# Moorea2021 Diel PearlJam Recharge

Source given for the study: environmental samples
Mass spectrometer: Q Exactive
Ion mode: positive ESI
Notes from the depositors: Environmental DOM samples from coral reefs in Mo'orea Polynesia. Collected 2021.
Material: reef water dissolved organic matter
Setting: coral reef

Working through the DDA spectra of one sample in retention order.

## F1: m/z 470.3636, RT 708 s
81.070 | 43 C6H9+; 83.086 | 40 C6H11+; 93.070 | 22; 95.086 | 40; 97.101 | 29; 107.086 | 34; 109.101 | 23; 111.117 | 20; 115.054 | 27; 121.065 | 517 C8H9O+; 121.101 | 28; 129.070 | 999 C10H9+; 131.049 | 163 C9H7O+; 132.081 | 224 C9H10N+; 135.117 | 37; 147.081 | 29; 149.133 | 26; 157.065 | 49 C11H9O+; 163.075 | 75 C10H11O2+; 174.092 | 172 C11H12NO+; 175.076 | 333 C11H11O2+; 188.107 | 86 C12H14NO+; 189.091 | 330 C12H13O2+; 206.118 | 598 C12H16NO2+; 247.243 | 37; 265.253 | 35; 282.280 | 77 C18H36NO+; 470.361 | 143 C30H48NO3+ precursor
Interpretation: Ion formula probably C30H48NO3+. Confidence 0.88.

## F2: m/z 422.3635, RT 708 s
79.055 | 30; 81.070 | 252 C6H9+; 83.086 | 122 C6H11+; 83.897 | 23; 85.101 | 26; 89.060 | 175; 95.085 | 58 C7H11+; 97.101 | 35; 98.096 | 111 C6H12N+; 105.033 | 22; 108.081 | 32; 109.065 | 30; 111.081 | 93 C7H11O+; 121.102 | 33; 123.117 | 52 C9H15+; 126.092 | 590 C7H12NO+; 133.086 | 54; 140.107 | 165 C8H14NO+; 140.144 | 86 C9H18N+; 151.014 | 27; 158.118 | 999 C8H16NO2+; 158.154 | 869 C9H20NO+; 195.123 | 61; 271.018 | 27; 405.358 | 61
Interpretation: Likely formula C26H47NO3 ([M+H]+, ion C26H48NO3+). Confidence 0.86.

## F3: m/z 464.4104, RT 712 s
81.070 | 36; 84.081 | 25; 91.054 | 13; 93.070 | 22; 95.086 | 28; 97.101 | 11; 105.070 | 17; 107.086 | 13; 109.101 | 12; 115.075 | 17; 121.101 | 15; 123.117 | 14; 133.102 | 33; 135.117 | 18; 147.117 | 33; 151.112 | 12; 164.143 | 15; 165.128 | 16; 168.139 | 107 C10H18NO+; 182.154 | 879 C11H20NO+; 200.165 | 999 C11H22NO2+; 428.390 | 18; 446.399 | 81 C29H52NO2+
Interpretation: Ion formula C29H54NO3+; adduct and structure open. Confidence 0.91.

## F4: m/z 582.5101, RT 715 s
81.070 | 66 C6H9+; 83.086 | 54 C6H11+; 85.101 | 19; 90.055 | 999 C3H8NO2+; 93.070 | 32; 95.086 | 95 C7H11+; 97.065 | 16; 97.101 | 60 C7H13+; 107.086 | 33; 109.101 | 37; 111.081 | 17; 111.117 | 34; 119.086 | 16; 121.102 | 69 C9H13+; 123.117 | 15; 135.116 | 60 C10H15+; 137.133 | 34; 149.133 | 28; 156.139 | 18; 199.133 | 22; 233.226 | 56 C17H29+; 251.236 | 29; 280.264 | 49 C18H34NO+; 308.259 | 28; 326.269 | 16; 340.285 | 468 C20H38NO3+; 358.295 | 197 C20H40NO4+; 559.630 | 16
Interpretation: Ion formula C35H68NO5+; adduct and structure open. Likely class: Carboxylic acids and derivatives. Confidence 1.00.

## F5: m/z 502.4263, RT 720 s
80.050 | 121 C5H6N+; 81.070 | 60 C6H9+; 83.086 | 47 C6H11+; 93.070 | 51 C7H9+; 94.065 | 999 C6H8N+; 95.049 | 257 C6H7O+; 95.086 | 195 C7H11+; 97.065 | 48 C6H9O+; 106.065 | 85 C7H8N+; 107.086 | 62 C8H11+; 109.101 | 85 C8H13+; 112.076 | 343 C6H10NO+; 119.086 | 62 C9H11+; 121.101 | 87 C9H13+; 135.117 | 66 C10H15+; 145.101 | 112 C11H13+; 161.132 | 56 C12H17+; 164.107 | 51 C10H14NO+; 185.133 | 224 C14H17+; 199.133 | 60 C11H19O3+; 202.159 | 101 C14H20N+; 203.143 | 268 C14H19O+; 220.170 | 943 C14H22NO+; 221.154 | 157 C14H21O2+; 238.180 | 150 C14H24NO2+; 282.280 | 59 C18H36NO+; 376.321 | 67 C24H42NO2+; 484.415 | 82 C32H54NO2+
Interpretation: Ion formula C32H56NO3+; adduct and structure open. Confidence 0.94.

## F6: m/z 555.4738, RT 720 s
93.070 | 32; 94.880 | 35; 101.140 | 32; 109.101 | 111 C8H13+; 137.096 | 45 C9H13O+; 154.123 | 999 C9H16NO+; 180.983 | 34; 181.122 | 93 C11H17O2+; 198.148 | 28; 209.067 | 31; 215.925 | 34; 217.888 | 32; 221.066 | 30; 227.178 | 34; 274.202 | 539 C14H28NO4+; 285.008 | 38; 418.369 | 193; 442.899 | 38; 462.394 | 106 C29H52NO3+; 538.447 | 41 C32H60NO5+
Interpretation: Likely formula C32H59NO5 ([M+NH4]+, ion C32H63N2O5+). Confidence 0.97.
Chance of each structure for C32H59NO5 [M+NH4]+: CCCCCCCCC=CCCCCCCCC(=O)NCC1(CC(=O)OCCOCCOC)CCCCC1 (in silico) (0.18); not listed (0.82)

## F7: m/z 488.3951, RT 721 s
81.070 | 684 C6H9+; 83.086 | 265 C6H11+; 85.065 | 141 C5H9O+; 85.101 | 149 C6H13+; 95.086 | 771 C7H11+; 97.101 | 313 C7H13+; 109.101 | 565 C8H13+; 111.045 | 163 C6H7O2+; 111.117 | 259 C8H15+; 119.086 | 142 C9H11+; 121.101 | 181 C9H13+; 123.117 | 332 C9H15+; 133.101 | 198 C10H13+; 135.117 | 230 C10H15+; 137.096 | 118 C9H13O+; 137.133 | 179 C10H17+; 147.117 | 161 C11H15+; 161.133 | 196 C12H17+; 199.133 | 818 C11H19O3+; 207.211 | 255 C15H27+; 217.195 | 665 C16H25+; 229.180 | 616 C13H25O3+; 235.206 | 999 C16H27O+; 253.216 | 387 C16H29O2+; 271.228 | 206 C16H31O3+; 285.242 | 237 C17H33O3+; 299.259 | 181 C18H35O3+; 311.223 | 119
Interpretation: Ion formula C27H54NO6+; adduct and structure open. Confidence 0.98.

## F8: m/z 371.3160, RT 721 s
83.049 | 88 C5H7O+; 85.065 | 33; 91.058 | 36; 95.086 | 26; 101.060 | 569 C5H9O2+; 111.044 | 622 C6H7O2+; 129.055 | 999 C6H9O3+; 139.112 | 21; 147.065 | 894 C6H11O4+; 149.084 | 20; 170.176 | 21; 306.802 | 26; 314.306 | 23
Interpretation: C22H42O4, [M+H]+: Di(2-ethylhexyl) adipate or an isomer (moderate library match). C(CCC)C(CC)COC(=O)CCCCC(=O)OCC(CC)CCCC. (Fatty Acyls)

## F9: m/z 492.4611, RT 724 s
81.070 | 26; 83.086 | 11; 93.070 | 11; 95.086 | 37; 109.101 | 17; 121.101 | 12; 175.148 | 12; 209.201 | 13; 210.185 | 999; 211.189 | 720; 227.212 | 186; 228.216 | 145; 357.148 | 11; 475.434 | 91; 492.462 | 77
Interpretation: No annotation.

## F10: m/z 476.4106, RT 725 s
81.070 | 82 C6H9+; 83.086 | 49 C6H11+; 93.070 | 47 C7H9+; 95.085 | 95 C7H11+; 97.065 | 36; 101.096 | 63 C6H13O+; 107.086 | 40; 109.101 | 52 C8H13+; 119.086 | 30; 121.101 | 47 C9H13+; 123.080 | 23; 127.112 | 29; 135.919 | 27; 145.184 | 25; 147.117 | 30; 165.128 | 27; 173.154 | 97 C10H21O2+; 182.154 | 503 C11H20NO+; 194.153 | 32; 197.104 | 23; 199.133 | 90 C11H19O3+; 214.180 | 999 C12H24NO2+; 264.779 | 23; 283.199 | 26; 347.652 | 31; 426.370 | 47; 440.191 | 25; 444.384 | 92 C29H50NO2+
Interpretation: Likely formula C30H53NO3 ([M+H]+, ion C30H54NO3+). Confidence 0.71.

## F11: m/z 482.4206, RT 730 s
80.922 | 44; 81.070 | 62 C6H9+; 93.070 | 64 C7H9+; 95.086 | 157 C7H11+; 97.101 | 69 C7H13+; 109.101 | 150 C8H13+; 119.086 | 122 C9H11+; 121.101 | 56 C9H13+; 137.096 | 313 C9H13O+; 153.127 | 46 C10H17O+; 154.123 | 147 C9H16NO+; 159.118 | 66; 169.122 | 66 C10H17O2+; 175.149 | 52; 186.149 | 308 C10H20NO2+; 201.148 | 103 C11H21O3+; 227.201 | 999 C14H27O2+; 282.280 | 119 C18H36NO+
Interpretation: Ion formula probably C29H56NO4+. Another ion of the same compound would help confirm this. Confidence 0.81.

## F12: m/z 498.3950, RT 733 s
81.070 | 15; 95.086 | 200 C7H11+; 97.101 | 107 C7H13+; 112.112 | 20; 122.097 | 26; 123.081 | 35; 140.107 | 999 C8H14NO+; 234.149 | 245 C14H20NO2+; 404.352 | 11; 498.393 | 14 C32H52NO3+ precursor
Interpretation: Ion formula C32H52NO3+; adduct and structure open. Confidence 0.97.

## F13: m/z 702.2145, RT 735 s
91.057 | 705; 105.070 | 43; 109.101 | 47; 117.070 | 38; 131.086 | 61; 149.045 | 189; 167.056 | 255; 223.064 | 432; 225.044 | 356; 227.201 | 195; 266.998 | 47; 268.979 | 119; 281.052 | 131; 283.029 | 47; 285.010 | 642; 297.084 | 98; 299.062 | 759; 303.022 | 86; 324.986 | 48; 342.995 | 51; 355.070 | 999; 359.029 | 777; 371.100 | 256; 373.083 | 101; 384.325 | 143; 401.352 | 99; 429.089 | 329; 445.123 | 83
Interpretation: No confident match or formula.

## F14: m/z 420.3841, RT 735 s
79.054 | 12; 81.070 | 15; 82.065 | 20; 83.049 | 33; 93.070 | 35; 95.086 | 68 C7H11+; 97.065 | 19; 109.101 | 10; 117.055 | 11; 121.102 | 24; 138.128 | 999 C9H16N+; 139.112 | 235 C9H15O+; 156.139 | 571 C9H18NO+; 199.133 | 19; 282.280 | 13
Interpretation: Ion formula C27H50NO2+; adduct and structure open. Confidence 0.97.

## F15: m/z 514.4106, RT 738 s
81.070 | 165 C6H9+; 83.086 | 61 C6H11+; 85.065 | 130 C5H9O+; 95.049 | 85 C6H7O+; 95.086 | 156 C7H11+; 97.065 | 46 C6H9O+; 107.086 | 70 C8H11+; 109.101 | 92 C8H13+; 111.081 | 43 C7H11O+; 111.117 | 38; 113.060 | 481 C6H9O2+; 121.101 | 73 C9H13+; 123.117 | 54 C9H15+; 131.071 | 119 C6H11O3+; 135.117 | 54 C10H15+; 137.132 | 61 C10H17+; 141.091 | 40 C8H13O2+; 159.102 | 38; 163.148 | 401 C12H19+; 181.159 | 481 C12H21O+; 199.133 | 47 C11H19O3+; 199.169 | 468 C12H23O2+; 265.217 | 222 C17H29O2+; 275.201 | 57 C18H27O2+; 293.212 | 188; 311.222 | 999 C18H31O4+; 311.254 | 36; 343.249 | 624 C19H35O5+
Interpretation: Ion formula C29H56NO6+; adduct and structure open. Confidence 0.99.

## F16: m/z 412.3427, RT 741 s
84.081 | 29; 112.112 | 98 C7H14N+; 128.071 | 160 C6H10NO2+; 130.123 | 81 C7H16NO+; 148.112 | 19; 156.102 | 999 C8H14NO2+; 212.165 | 30; 312.290 | 179 C19H38NO2+; 371.163 | 21
Interpretation: Ion formula C24H46NO4+; adduct and structure open. Confidence 1.00.

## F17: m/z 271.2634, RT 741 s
81.070 | 101 C6H9+; 83.086 | 116 C6H11+; 85.101 | 67 C6H13+; 89.060 | 47; 93.070 | 33 C7H9+; 95.086 | 68 C7H11+; 97.065 | 43 C6H9O+; 97.101 | 99 C7H13+; 100.895 | 25; 103.076 | 270 C5H11O2+; 107.085 | 48 C8H11+; 109.101 | 72 C8H13+; 111.080 | 35 C7H11O+; 117.091 | 163 C6H13O2+; 121.101 | 45 C9H13+; 125.096 | 46 C8H13O+; 135.117 | 58 C10H15+; 139.113 | 23; 149.133 | 54 C11H17+; 153.128 | 24; 162.872 | 26; 218.130 | 25; 227.768 | 25; 229.123 | 24; 253.196 | 26; 271.264 | 999 C17H35O2+ precursor
Interpretation: Likely formula C17H34O2 ([M+H]+, ion C17H35O2+). Confidence 0.99.

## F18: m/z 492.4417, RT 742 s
81.070 | 51 C6H9+; 83.086 | 25; 84.081 | 13; 93.070 | 13; 95.086 | 62 C7H11+; 97.101 | 20; 107.085 | 17; 109.101 | 26; 111.081 | 10; 119.086 | 11; 121.101 | 20; 133.101 | 16; 149.133 | 14; 163.148 | 15; 175.148 | 24; 196.170 | 213 C12H22NO+; 210.185 | 999 C13H24NO+; 228.196 | 944 C13H26NO2+; 357.148 | 37; 456.421 | 10; 460.415 | 21; 474.432 | 67 C31H56NO2+
Interpretation: [M+H]+ of Cer 31:3;O2, C31H57NO3. Confidence 0.96.

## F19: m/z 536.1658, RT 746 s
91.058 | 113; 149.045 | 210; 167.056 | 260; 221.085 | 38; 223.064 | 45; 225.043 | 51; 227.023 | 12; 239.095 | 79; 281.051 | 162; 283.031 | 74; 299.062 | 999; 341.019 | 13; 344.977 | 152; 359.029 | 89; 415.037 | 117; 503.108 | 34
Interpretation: Unknown.

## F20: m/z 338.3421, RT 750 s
81.070 | 356 C6H9+; 83.086 | 515 C6H11+; 85.101 | 123 C6H13+; 86.060 | 77 C4H8NO+; 93.070 | 135 C7H9+; 95.086 | 382 C7H11+; 97.065 | 159 C6H9O+; 97.101 | 536 C7H13+; 100.076 | 162 C5H10NO+; 107.086 | 155 C8H11+; 109.101 | 244 C8H13+; 111.081 | 165 C7H11O+; 111.117 | 269 C8H15+; 114.092 | 189 C6H12NO+; 121.101 | 256 C9H13+; 123.117 | 139 C9H15+; 125.096 | 111 C8H13O+; 125.133 | 80 C9H17+; 128.107 | 125 C7H14NO+; 135.117 | 313 C10H15+; 139.112 | 88 C9H15O+; 142.123 | 70 C8H16NO+; 149.133 | 220 C11H17+; 163.148 | 123 C12H19+; 177.164 | 76 C13H21+; 303.305 | 359 C22H39+; 321.316 | 412 C22H41O+; 338.342 | 999 C22H44NO+ precursor
Interpretation: Ion formula C22H44NO+; adduct and structure open. Likely class: Fatty Acyls. Possibly formed in the source. Confidence 1.00.

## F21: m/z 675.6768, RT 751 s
81.070 | 150 C6H9+; 83.086 | 171 C6H11+; 85.101 | 44 C6H13+; 93.070 | 49 C7H9+; 95.086 | 107 C7H11+; 97.065 | 33; 97.101 | 201 C7H13+; 100.075 | 46 C5H10NO+; 107.086 | 54 C8H11+; 109.101 | 103 C8H13+; 111.081 | 61 C7H11O+; 111.117 | 86 C8H15+; 114.091 | 41 C6H12NO+; 121.101 | 74 C9H13+; 123.117 | 38; 125.096 | 63 C8H13O+; 128.107 | 69 C7H14NO+; 135.117 | 143 C10H15+; 137.132 | 55 C10H17+; 149.133 | 71 C11H17+; 153.127 | 31; 160.863 | 33; 163.150 | 37; 291.251 | 32; 303.305 | 213 C22H39+; 321.316 | 340 C22H41O+; 338.342 | 999 C22H44NO+
Interpretation: Ion formula C44H87N2O2+; adduct and structure open. Likely class: Fatty Acyls. Confidence 0.99.

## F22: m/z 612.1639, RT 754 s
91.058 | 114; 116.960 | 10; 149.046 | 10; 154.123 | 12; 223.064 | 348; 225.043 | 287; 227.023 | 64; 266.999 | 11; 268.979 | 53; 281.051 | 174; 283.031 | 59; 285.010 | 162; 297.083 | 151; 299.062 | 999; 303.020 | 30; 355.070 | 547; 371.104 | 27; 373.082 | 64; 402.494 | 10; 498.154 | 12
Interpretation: No confident match or formula.
